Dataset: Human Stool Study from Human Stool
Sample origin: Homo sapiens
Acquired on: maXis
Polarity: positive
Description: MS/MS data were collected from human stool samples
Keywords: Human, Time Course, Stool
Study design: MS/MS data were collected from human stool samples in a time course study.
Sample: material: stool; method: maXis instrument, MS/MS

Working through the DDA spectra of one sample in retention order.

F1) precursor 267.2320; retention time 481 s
93.0730 (35), 95.0873 (100, C7H11+), 105.0728 (38), 107.0872 (66, C8H11+), 109.1013 (88, C8H13+), 121.1021 (42, C9H13+), 123.1181 (41, C9H15+), 135.1160 (52, C10H15+), 137.1327 (28, C10H17+), 149.1369 (29)
Result: Ion formula C17H31O2+; adduct and structure open. (p = 1.00)

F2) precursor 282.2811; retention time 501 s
91.0550 (15, C7H7+), 95.0853 (14, C7H11+), 107.0865 (20, C8H11+), 109.1040 (16), 252.2699 (78, C17H34N+ (CH2O lost)), 253.2717 (14), 262.2524 (18), 264.2690 (38, C18H34N+ (H2O lost)), 265.2767 (14), 282.2802 (100, C18H36NO+ precursor)
Result: Ion formula C18H36NO+; adduct and structure open. (p = 0.98)

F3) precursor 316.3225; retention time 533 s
95.0874 (18, C7H11+), 133.1001 (13), 173.1343 (13), 254.2860 (12, C17H36N+ (C2H6O2 lost)), 268.3010 (72, C18H38N+ (CH4O2 lost)), 269.3054 (30), 280.2988 (30, C19H38N+ (2 H2O lost)), 296.2913 (11), 298.3108 (100, C19H40NO+ (H2O lost)), 299.3130 (14)
Result: Ion formula C19H42NO2+; adduct and structure open. (p = 0.93)

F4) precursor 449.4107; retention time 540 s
114.1269 (16, C7H16N+), 135.0796 (8, C9H11O+), 358.3478 (10, C25H44N+ (C3H9NO2 lost)), 384.3332 (14), 385.3326 (9), 429.3853 (55), 430.3893 (29), 431.4029 (100, C28H51N2O+ (H2O lost)), 432.4042 (25), 449.4139 (10, C28H53N2O2+ precursor)
Result: Ion formula probably C28H53N2O2+. (p = 0.53)

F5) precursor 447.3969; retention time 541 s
110.0982 (15, C7H12N+), 159.1188 (10, C12H15+), 360.3299 (10, C24H42NO+ (C4H9NO lost)), 384.3294 (19, C26H42NO+ (C2H9NO lost)), 385.3295 (12), 389.2301 (17), 429.3873 (85, C28H49N2O+ (H2O lost)), 430.3898 (21), 431.4006 (100), 432.4063 (29)
Result: C28H51N2O2+ fits the precursor and fragments; [M+H]+ of C28H50N2O2. Structure not assigned.

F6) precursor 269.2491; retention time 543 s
91.0578 (26), 93.0712 (43, C7H9+), 95.0875 (64, C7H11+), 98.9842 (54), 107.0884 (43), 109.1035 (70), 121.1033 (67, C9H13+), 135.1172 (100, C10H15+), 149.1335 (29), 233.2258 (21, C17H29+ (2 H2O lost))
Result: Ion formula C17H33O2+; adduct and structure open. (p = 1.00)

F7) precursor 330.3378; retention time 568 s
91.0574 (11), 109.1027 (19, C8H13+), 119.0857 (37), 149.1323 (13, C11H17+), 282.3166 (65, C19H40N+ (CH4O2 lost)), 283.3162 (16), 294.3151 (37, C20H40N+ (2 H2O lost)), 310.3105 (29), 312.3275 (100, C20H42NO+ (H2O lost)), 313.3273 (15)
Result: Ion formula C20H44NO2+; adduct and structure open. (p = 0.98)

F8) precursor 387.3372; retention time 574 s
133.1019 (5, C10H13+), 137.0716 (5, C7H9N2O+), 166.1375 (4), 313.2122 (4), 318.2813 (7, C21H36NO+ (C4H7N lost)), 342.3074 (5), 369.3269 (8, C25H41N2+ (H2O lost)), 370.3086 (5, C25H40NO+ (NH3 lost)), 372.3241 (6), 387.3379 (100, C25H43N2O+ precursor)
Result: Formula C25H42N2O ([M+H]+), rings plus double bonds: 6. No structure assigned.

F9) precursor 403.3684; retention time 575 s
95.0857 (32, C7H11+), 126.0927 (61, C7H12NO+), 166.1259 (23), 262.2153 (22, C17H28NO+), 330.2786 (65, C22H36NO+ (C4H11N lost)), 358.3446 (32, C25H44N+ (CH3NO lost)), 385.3577 (62, C26H45N2+ (H2O lost)), 386.3456 (100, C26H44NO+ (NH3 lost)), 387.3505 (24), 403.3693 (88, C26H47N2O+ precursor)
Result: Ion formula probably C26H47N2O+. (p = 0.66).
Possible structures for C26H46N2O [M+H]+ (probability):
Cyclovirobuxine D, CNC(C)C1C(O)CC2(C)C3CCC4C(C)(C)C(NC)CCC45CC35CCC12C: 0.34
none of these: 0.66

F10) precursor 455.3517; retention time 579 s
121.1032 (35, C9H13+), 133.1015 (39, C10H13+), 135.1167 (36, C10H15+), 136.0632 (80), 147.1172 (39, C11H15+), 174.1120 (60), 175.1482 (43, C13H19+), 189.1641 (39, C14H21+), 201.1641 (54, C15H21+), 203.1784 (100, C15H23+)
Result: Ion formula C30H47O3+; adduct and structure open. (p = 0.96).
Possible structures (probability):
3-Hydroxy-11-ursen-28,13-olide, CC1CCC23CCC4(C)C5(C)CCC6C(C)(C)C(O)CCC6(C)C5C=CC4(OC2=O)C3C1C as [M+H]+: 0.14
3alpha-hydroxyolean-11-en-28,13beta-olide, CC1(C)CCC23CCC4(C)C5(C)CCC6C(C)(C)C(O)CCC6(C)C5C=CC4(OC2=O)C3C1 as [M+H]+: 0.03
Corosolic acid, CC1CCC2(C(=O)O)CCC3(C)C(=CCC4C5(C)CC(O)C(O)C(C)(C)C5CCC43C)C2C1C as [M+H-H2O]+: 0.03
none of these: 0.80

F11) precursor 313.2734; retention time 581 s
91.0570 (36), 95.0874 (56, C7H11+), 105.0708 (100, C8H9+), 107.0868 (51, C8H11+), 109.1024 (55, C8H13+), 119.0859 (51, C9H11+), 121.1025 (77, C9H13+), 133.1008 (65, C10H13+), 135.1170 (69, C10H15+), 147.1172 (49, C11H15+)
Result: Ion C19H37O3+, likely [M+H]+ of C19H36O3; structure open. (p = 0.82)

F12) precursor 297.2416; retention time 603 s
95.0868 (63, C7H11+), 107.0857 (59, C8H11+), 109.0996 (83), 111.0796 (38, C7H11O+), 121.1032 (50, C9H13+), 131.0856 (39, C10H11+), 135.1169 (59, C10H15+), 149.1325 (100, C11H17+), 167.1444 (36, C11H19O+), 279.2313 (39, C18H31O2+ (H2O lost))
Result: Ion formula C18H33O3+; adduct and structure open. (p = 1.00)

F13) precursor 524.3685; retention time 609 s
104.1078 (18, C5H14NO+), 125.0006 (7, C2H6O4P+), 173.0208 (3), 184.0723 (100, C5H15NO4P+), 185.0751 (6), 258.1094 (3), 341.3027 (15, C21H41O3+), 342.3084 (4), 506.3595 (4, C26H53NO6P+ (H2O lost)), 524.3680 (16, C26H55NO7P+ precursor)
Result: Ion formula C26H55NO7P+; adduct and structure open. Class: Glycerophospholipids. (p = 1.00)

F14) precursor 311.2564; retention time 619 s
91.0555 (11, C7H7+), 93.0701 (25, C7H9+), 95.0861 (100, C7H11+), 96.0888 (14), 107.0856 (29, C8H11+), 109.1012 (52, C8H13+), 121.1011 (40, C9H13+), 135.1162 (40, C10H15+), 136.1187 (13), 149.1306 (25)
Result: Ion formula C19H35O3+; adduct and structure open. Class: Fatty Acyls. (p = 1.00)

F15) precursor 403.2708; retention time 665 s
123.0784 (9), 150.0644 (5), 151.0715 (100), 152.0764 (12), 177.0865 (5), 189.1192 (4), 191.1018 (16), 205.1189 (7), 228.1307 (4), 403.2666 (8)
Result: No confident match or formula.

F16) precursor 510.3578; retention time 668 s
109.0993 (15), 133.0976 (12), 135.1133 (22), 142.0230 (100), 147.1136 (42), 149.1302 (15), 161.1283 (37), 175.1439 (21), 369.3414 (74, C23H45O3+), 370.3445 (25)
Result: Lipid: LPE 20:0 (C25H52NO7P, [M+H]+).

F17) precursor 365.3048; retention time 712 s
91.0546 (30, C7H7+), 95.0861 (85, C7H11+), 105.0710 (52, C8H9+), 107.0869 (83, C8H11+), 109.1024 (59, C8H13+), 119.0861 (44, C9H11+), 121.1021 (100, C9H13+), 135.1169 (80, C10H15+), 147.1182 (37, C11H15+), 149.1326 (41, C11H17+)
Result: Ion formula C23H41O3+; adduct and structure open. (p = 1.00)

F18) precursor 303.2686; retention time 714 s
91.0558 (55, C7H7+), 95.0859 (45, C7H11+), 105.0707 (100, C8H9+), 109.1016 (41, C8H13+), 119.0862 (59, C9H11+), 121.1019 (51, C9H13+), 131.0853 (86, C10H11+), 133.1004 (57, C10H13+), 135.1166 (44, C10H15+), 145.1011 (63, C11H13+)
Result: Ion formula C21H35O+; adduct and structure open. (p = 0.99)

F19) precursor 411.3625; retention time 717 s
107.0861 (61, C8H11+), 109.1018 (78, C8H13+), 121.1006 (70, C9H13+), 133.1028 (75, C10H13+), 135.1176 (78, C10H15+), 161.1335 (58, C12H17+), 175.1487 (81, C13H19+), 177.1641 (77, C13H21+), 191.1795 (85, C14H23+), 203.1788 (100, C15H23+)
Result: Ion C29H47O+, likely [M+H]+ of C29H46O; structure open. (p = 0.82).
Possible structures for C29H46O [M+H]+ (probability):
CC1(C)CCC2CCC3(C)C(=CCC4C5(C)CCC(=O)C(C)(C)C5CCC43C)C2C1: 0.29
CC1CCC2(C)CCC3(C)C(=CCC4C5(C)CCC(=O)C(C)C5CCC43C)C2C1C: 0.03
none of these: 0.68

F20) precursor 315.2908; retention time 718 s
95.0872 (26, C7H11+), 97.0656 (23, C6H9O+), 107.0865 (37, C8H11+), 109.1024 (29, C8H13+), 121.1027 (63, C9H13+), 135.1176 (100, C10H15+), 149.1336 (59, C11H17+), 163.1482 (29, C12H19+), 247.2432 (66, C18H31+ (CH8O3 lost)), 265.2521 (31, C18H33O+ (CH6O2 lost))
Result: Ion C19H39O3+, likely [M+H]+ of C19H38O3; structure open. Class: Fatty Acyls. (p = 0.99)

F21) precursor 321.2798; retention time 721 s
95.0866 (100, C7H11+), 105.0724 (60), 113.0606 (45, C6H9O2+), 119.0873 (81, C9H11+), 121.1029 (48, C9H13+), 131.0878 (34, C10H11+), 133.1022 (48, C10H13+), 135.1176 (38, C10H15+), 145.1011 (43, C11H13+), 159.1161 (33, C12H15+)
Result: Ion formula C21H37O2+; adduct and structure open. (p = 1.00)

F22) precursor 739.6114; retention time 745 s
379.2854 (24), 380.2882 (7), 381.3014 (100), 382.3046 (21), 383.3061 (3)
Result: Ion formula C42H84NaO8+; adduct and structure open. (p = 0.96)

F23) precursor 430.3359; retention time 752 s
103.0556 (6, C8H7+), 120.0827 (100, C8H10N+), 121.0875 (9), 131.0521 (5), 149.0624 (4), 149.1359 (4), 151.0784 (8), 165.0926 (12, C10H13O2+), 166.0878 (52, C9H12NO2+), 167.0913 (5)
Result: Ion C27H44NO3+, likely [M+H]+ of C27H43NO3; structure open. Class: Carboxylic acids and derivatives. (p = 0.95)

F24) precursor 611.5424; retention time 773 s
115.0886 (100, C5H11N2O+), 116.0718 (37, C5H10NO2+), 237.2230 (22, C16H29O+), 305.1759 (27, C18H25O4+), 333.2928 (17, C21H37N2O+), 351.3028 (63, C21H39N2O2+), 352.2883 (39, C21H38NO3+), 357.3158 (21, C20H41N2O3+), 369.3141 (48, C21H41N2O3+), 611.5445 (57, C36H71N2O5+ precursor)
Result: Ion C36H71N2O5+, likely [M+H]+ of C36H70N2O5; structure open. Class: Carboxylic acids and derivatives. (p = 0.94).
Possible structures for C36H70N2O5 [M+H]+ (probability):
CCCCCCCCCCCCCC(CC(=O)NC(CCCN)C(=O)O)OC(=O)CCCCCCCCCCCC(C)C (in silico): 0.08
CCCCCCCCCCCCCCC(=O)OC(CCCCCCCCCCCCC)CC(=O)NC(CCCN)C(=O)O (in silico): 0.03
CC(C)CCCCCCCCCCCC(=O)OC(CCCCCCCCCCC(C)C)CC(=O)NC(CCCN)C(=O)O (in silico): 0.03
none of these: 0.86

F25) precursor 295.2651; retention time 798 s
95.0876 (89, C7H11+), 105.0719 (55, C8H9+), 107.0868 (59, C8H11+), 109.1029 (85, C8H13+), 121.1024 (62, C9H13+), 133.1025 (100, C10H13+), 147.1176 (93, C11H15+), 149.1329 (52, C11H17+), 161.1340 (58, C12H17+), 245.2267 (56, C18H29+ (CH6O2 lost))
Result: Ion formula C19H35O2+; adduct and structure open. Class: Fatty Acyls. (p = 1.00)

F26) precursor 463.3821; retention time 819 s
125.0621 (19), 127.0765 (16, C7H11O2+), 139.0770 (100, C8H11O2+), 140.0808 (15), 177.0936 (19, C11H13O2+), 319.3036 (14, C22H39O+), 347.3349 (15, C24H43O+), 417.3765 (22, C28H49O2+ (CH2O2 lost)), 445.3706 (29, C29H49O3+ (H2O lost)), 463.3790 (16, C29H51O4+ precursor)
Result: Ion formula C29H51O4+; adduct and structure open. (p = 0.99)

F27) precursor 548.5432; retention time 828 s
119.0841 (18, C9H11+), 133.1038 (16), 135.1214 (19), 151.0746 (17, C9H11O2+), 189.1582 (14), 250.2563 (20, C17H32N+), 252.2734 (23), 264.2701 (100, C18H34N+), 264.3057 (16), 545.4028 (14)
Result: [M+H-H2O]+ of Cer 18:1;O2/18:0, C36H71NO3 (rule-based lipid annotation).

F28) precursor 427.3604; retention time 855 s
149.0964 (25, C10H13O+), 163.1125 (18, C11H15O+), 165.0923 (100, C10H13O2+), 166.0965 (16), 177.0917 (25, C11H13O2+), 191.1089 (25, C12H15O2+), 202.0991 (14), 203.1094 (21, C13H15O2+), 205.1256 (21), 231.1402 (15, C15H19O2+)
Result: Ion formula C29H47O2+; adduct and structure open. Class: Prenol lipids. (p = 0.94).
Possible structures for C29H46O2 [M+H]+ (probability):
CC(C)=CCCC(C)=CCCC(C)CCCC1(C)CCc2c(C)c(O)c(C)c(C)c2O1: 0.29
none of these: 0.71
